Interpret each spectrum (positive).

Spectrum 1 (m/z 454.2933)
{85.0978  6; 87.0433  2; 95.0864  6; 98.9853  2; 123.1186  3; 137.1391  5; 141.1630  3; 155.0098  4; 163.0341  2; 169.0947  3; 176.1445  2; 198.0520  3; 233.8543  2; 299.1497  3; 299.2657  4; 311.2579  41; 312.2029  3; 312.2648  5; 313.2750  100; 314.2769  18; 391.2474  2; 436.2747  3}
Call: Fragments are those of a lysophosphatidylethanolamine. Mass fits LPE 16:0, C21H44NO7P, as [M+H]+. Elutes at 605 s.
Assigned peaks: 95.0864 C7H11+; 155.0098 C3H8O5P+; 311.2579 C19H35O3+; 313.2750 C19H37O3+

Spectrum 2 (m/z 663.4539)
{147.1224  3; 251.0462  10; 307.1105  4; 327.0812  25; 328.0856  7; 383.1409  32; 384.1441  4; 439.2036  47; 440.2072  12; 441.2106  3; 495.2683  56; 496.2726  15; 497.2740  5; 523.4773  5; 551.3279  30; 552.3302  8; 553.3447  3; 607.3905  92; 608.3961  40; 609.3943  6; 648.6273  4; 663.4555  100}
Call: Neutral formula C42H63O4P ([M+H]+); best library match Tris(2,4-di-tert-butylphenyl)phosphate, SMILES CC(C)(C)c1ccc(OP(=O)(Oc2ccc(C(C)(C)C)cc2C(C)(C)C)Oc2ccc(C(C)(C)C)cc2C(C)(C)C)c(C(C)(C)C)c1. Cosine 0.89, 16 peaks. Elutes at 557 s.
Assigned peaks: 383.1409 C22H24O4P+; 439.2036 C26H32O4P+; 495.2683 C30H40O4P+; 551.3279 C34H48O4P+; 607.3905 C38H56O4P+ loss of C4H8; 663.4555 C42H64O4P+ precursor

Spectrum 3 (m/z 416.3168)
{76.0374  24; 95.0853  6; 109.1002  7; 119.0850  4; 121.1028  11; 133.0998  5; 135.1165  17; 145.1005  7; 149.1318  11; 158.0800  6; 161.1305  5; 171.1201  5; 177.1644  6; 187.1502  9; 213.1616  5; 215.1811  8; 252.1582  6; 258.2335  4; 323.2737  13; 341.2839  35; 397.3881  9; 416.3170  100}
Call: [M+H-H2O]+ of C26H43NO4: Glycolithocholic acid, CC(CCC(=O)NCC(=O)O)C1CCC2C3CCC4CC(O)CCC4(C)C3CCC12C, or an isomer much like it. (p = 0.97). Elutes at 565 s.
Possible structures for C26H43NO4 [M+H-H2O]+ (probability): Glycolithocholic acid, CC(CCC(=O)NCC(=O)O)C1CCC2C3CCC4CC(O)CCC4(C)C3CCC12C (0.48); other (0.52)
Assigned peaks: 95.0853 C7H11+; 109.1002 C8H13+; 119.0850 C9H11+; 135.1165 C10H15+; 145.1005 C11H13+; 149.1318 C11H17+; 177.1644 C13H21+; 252.1582 C14H22NO3+; 258.2335 C19H30+•; 323.2737 C24H35+ loss of C2H7NO3; 341.2839 C24H37O+ loss of C2H5NO2; 416.3170 C26H42NO3+ precursor

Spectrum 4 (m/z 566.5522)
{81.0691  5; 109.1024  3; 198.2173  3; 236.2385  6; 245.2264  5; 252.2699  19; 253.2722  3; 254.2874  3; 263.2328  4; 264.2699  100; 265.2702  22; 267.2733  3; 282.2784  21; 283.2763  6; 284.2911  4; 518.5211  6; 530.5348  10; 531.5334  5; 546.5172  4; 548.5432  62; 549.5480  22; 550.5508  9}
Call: Head-group and chain ions give ceramide: Cer 18:1;O2/18:0, C36H71NO3, [M+H]+. Elutes at 572 s.
Assigned peaks: 81.0691 C6H9+; 236.2385 C16H30N+; 245.2264 C18H29+; 252.2699 C17H34N+; 264.2699 C18H34N+; 282.2784 C18H36NO+; 548.5432 C36H70NO2+ loss of H2O

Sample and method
Species: Homo sapiens
Acquired on: maXis
Sample metadata: method: maXis QTOF LC-MS
Data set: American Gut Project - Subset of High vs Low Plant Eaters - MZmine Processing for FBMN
